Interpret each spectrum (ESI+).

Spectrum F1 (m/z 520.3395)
(86.095 5%) [C5H12N+] (104.107 24%) [C5H14NO+] (124.999 8%) [C2H6O4P+] (184.073 100%) [C5H15NO4P+] (185.076 5%) (520.340 19%) [C26H51NO7P+ (precursor)]
Level 3: LPC 18:2 | C26H50NO7P | [M+H]+. The chain is known only by its carbons and double bonds. It comes off at 4.8 min.

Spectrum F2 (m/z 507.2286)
(105.033 41%) [C7H5O+ benzoyl] (117.070 17%) [C9H9+] (122.058 4%) (224.108 14%) [C15H14NO+ (*C(Cc1ccccc1)NC(=O)c1ccccc1)] (238.122 100%) [C16H16NO+ (*CC(Cc1ccccc1)NC(=O)c1ccccc1)] (239.125 18%)
(256.133 8%) [C16H18NO2+]
Neutral formula C32H30N2O4 ([M+H]+); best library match Asperphenamate, SMILES O=C(NC(COC(=O)C(Cc1ccccc1)NC(=O)c1ccccc1)Cc1ccccc1)c1ccccc1. It comes off at 5.0 min.

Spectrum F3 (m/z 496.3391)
(86.096 7%) [C5H12N+] (97.065 8%) [C6H9O+] (104.107 20%) [C5H14NO+] (123.040 7%) (123.079 9%) (137.055 9%)
(144.102 5%) [C7H14NO2+] (184.073 100%) [C5H15NO4P+] (185.077 5%) (195.100 8%) [C11H15O3+] (235.131 5%) [C14H19O3+] (236.149 96%)
(237.110 6%) (237.152 17%) (251.128 5%) [C14H19O4+] (253.104 10%) (480.368 14%) (496.334 14%) [C24H51NO7P+ (precursor)]
Fragments are those of a lysophosphatidylcholine. Mass fits LPC 16:0, C24H50NO7P, as [M+H]+. It comes off at 5.0 min.

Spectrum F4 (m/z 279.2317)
(67.055 39%) [C5H7+] (79.055 35%) [C6H7+] (81.070 86%) [C6H9+] (82.074 11%) (93.071 23%) [C7H9+] (95.085 100%) [C7H11+]
(107.085 27%) [C8H11+] (109.101 29%) [C8H13+] (121.099 23%) (123.079 21%) (123.116 14%) [C9H15+] (131.084 14%) [C10H11+]
(133.100 14%) [C10H13+] (135.116 11%) [C10H15+] (145.099 11%) (149.131 17%) (159.115 12%) (163.112 10%) [C11H15O+]
Ion formula C18H31O2+; adduct and structure open. Class: Fatty Acyls. Confidence 1.00. It comes off at 5.0 min.

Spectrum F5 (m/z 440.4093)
(102.091 11%) [C5H12NO+] (123.042 5%) (123.117 5%) [C9H15+] (237.109 5%) (283.264 65%) [C18H35O2+] (284.268 10%)
(300.291 10%) [C18H38NO2+] (340.321 100%) [C21H42NO2+] (341.324 21%) (440.411 45%) [C27H54NO3+ (precursor)]
Ion C27H54NO3+, likely [M+H]+ of C27H53NO3; structure open. Confidence 0.91. It comes off at 5.2 min.
Structure candidates for C27H53NO3 [M+H]+, most likely first: 20% CCCCCCCCCCCCCCCC(=O)OCCN1C(C)(C)CC(O)CC1(C)C (in silico); 80% other

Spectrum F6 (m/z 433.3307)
(147.115 9%) [C11H15+] (161.132 40%) [C12H17+] (162.135 9%) (173.130 4%) (255.210 38%) [C19H27+] (256.214 9%)
(273.221 100%) [C19H29O+] (274.224 21%) (357.278 6%) (415.320 16%) (433.330 5%) [C27H45O4+ (precursor)]
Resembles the [M+H]+ spectrum of Tigogenin (CC1CCC2(OC1)OC1CC3C4CCC5CC(O)CCC5(C)C4CCC3(C)C1C2C, m/z 417.3363); the precursor differs by +O. (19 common, 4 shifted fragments) Formula C27H44O4, [M+H]+. The scaffold is a hypothesis. It comes off at 5.3 min.

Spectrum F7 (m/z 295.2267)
(95.085 5%) [C7H11+] (97.065 2%) [C6H9O+] (107.084 3%) [C8H11+] (109.101 5%) [C8H13+] (119.087 3%) (123.080 12%)
(125.059 2%) [C7H9O2+] (137.096 9%) [C9H13O+] (140.082 4%) (151.074 2%) [C9H11O2+] (153.058 2%) (167.070 5%) [C9H11O3+]
(168.077 29%) [C9H12O3+•] (169.083 5%) (179.067 3%) (237.109 3%) (293.133 2%) (295.226 100%) [C18H31O3+ (precursor)]
Ion C18H31O3+, likely [M+H]+ of C18H30O3; structure open. Confidence 0.96. It comes off at 5.4 min.

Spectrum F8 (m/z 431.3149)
(123.080 4%) (161.131 39%) [C12H17+] (162.135 6%) (253.190 4%) (271.205 100%) [C19H27O+] (272.209 20%)
(355.264 7%) [C24H35O2+ (loss of C3H8O2)] (413.304 12%) [C27H41O3+ (loss of H2O)] (414.310 4%) (429.319 19%)
Ion C27H43O4+, likely [M+H]+ of C27H42O4; structure open. Confidence 0.96. It comes off at 5.5 min.

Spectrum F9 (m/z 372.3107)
(60.045 13%) (81.073 8%) (83.086 5%) [C6H11+] (85.101 8%) [C6H13+] (88.039 32%) [C3H6NO2+] (95.085 25%) [C7H11+]
(97.064 11%) (106.049 100%) [C3H8NO3+] (107.050 5%) (109.099 13%) (119.084 4%) (123.041 6%)
(123.080 11%) (123.116 4%) [C9H15+] (139.076 9%) (354.301 13%) [C21H40NO3+ (loss of H2O)] (355.296 6%)
Tentative: Ser-C18:0 (C21H41NO4, [M+H]+), CCCCCCCCCCCCCCCCCC(=O)NC(CO)C(=O)O, or a close isomer. Branching and double-bond position are not determined by this spectrum. It comes off at 5.9 min.

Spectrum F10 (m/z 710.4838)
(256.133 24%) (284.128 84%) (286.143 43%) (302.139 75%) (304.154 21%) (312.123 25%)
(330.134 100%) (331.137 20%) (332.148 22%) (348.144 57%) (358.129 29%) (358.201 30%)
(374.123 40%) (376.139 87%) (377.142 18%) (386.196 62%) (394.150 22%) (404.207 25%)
Unassigned. It comes off at 6.6 min.

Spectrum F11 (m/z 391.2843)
(122.097 5%) (123.081 5%) (149.022 100%) [C8H5O3+] (150.024 8%) (191.070 4%) [C11H11O3+] (237.111 4%) [C13H17O4+]
(247.166 6%) (303.225 5%) (305.170 5%) (331.190 4%) (333.170 8%) (333.281 5%) [C22H37O2+ (loss of C2H2O2)]
(389.196 7%) (389.232 10%) (389.264 7%) (389.301 10%) (391.284 6%) [C24H39O4+ (precursor)]
Ion C24H39O4+, likely [M+H]+ of C24H38O4; structure open. Confidence 0.90. It comes off at 6.8 min.
Structure candidates for C24H38O4 [M+H]+, most likely first: 4% Dioctyl Phthalate, CCCCCCCCOC(=O)c1ccccc1C(=O)OCCCCCCCC; 3% Di-n-2-propylpentylphthalate, CCCC(CCC)COC(=O)c1ccccc1C(=O)OCC(CCC)CCC; 3% 1-O-pentyl 2-O-undecyl benzene-1,2-dicarboxylate, CCCCCCCCCCCOC(=O)c1ccccc1C(=O)OCCCCC (in silico); 90% other

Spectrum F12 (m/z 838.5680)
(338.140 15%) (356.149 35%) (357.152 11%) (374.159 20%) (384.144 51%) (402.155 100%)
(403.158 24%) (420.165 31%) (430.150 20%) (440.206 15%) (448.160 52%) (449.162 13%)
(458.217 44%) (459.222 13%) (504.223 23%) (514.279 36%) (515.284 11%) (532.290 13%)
Unknown. It comes off at 6.9 min.

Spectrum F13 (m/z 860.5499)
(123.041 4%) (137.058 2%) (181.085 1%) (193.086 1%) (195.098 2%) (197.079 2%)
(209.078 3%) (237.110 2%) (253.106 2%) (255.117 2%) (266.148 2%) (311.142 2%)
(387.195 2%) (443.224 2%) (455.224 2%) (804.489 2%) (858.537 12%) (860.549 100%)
Not annotated. It comes off at 7.0 min.

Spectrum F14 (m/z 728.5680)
(123.041 6%) (137.058 5%) (181.084 5%) [C10H13O3+] (195.099 5%) (259.242 16%) [C19H31+] (272.258 18%) [C16H34NO2+]
(276.268 100%) [C19H34N+] (277.272 26%) (294.279 12%) [C19H36NO+] (350.303 6%) [C22H40NO2+] (368.316 11%) [C22H42NO3+] (385.184 5%) [C19H29O8+]
(530.493 26%) [C35H64NO2+] (531.497 10%) (532.507 8%) [C35H66NO2+] (548.503 15%) [C35H66NO3+] (549.510 7%) (710.556 8%) [C41H76NO8+ (loss of H2O)]
[M+H]+ of HexCer 35:2;O3, C41H77NO9. Confidence 0.92. It comes off at 7.2 min.

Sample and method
Organism or sample type: Stachybotrys chartarum
Mass spectrometer: impact HD
Preparation in this study: Fungi grown on Cheerios-based solid medium, extracted, and analysed by LC-MS/MS on a Bruker impact HD QTOF.
Run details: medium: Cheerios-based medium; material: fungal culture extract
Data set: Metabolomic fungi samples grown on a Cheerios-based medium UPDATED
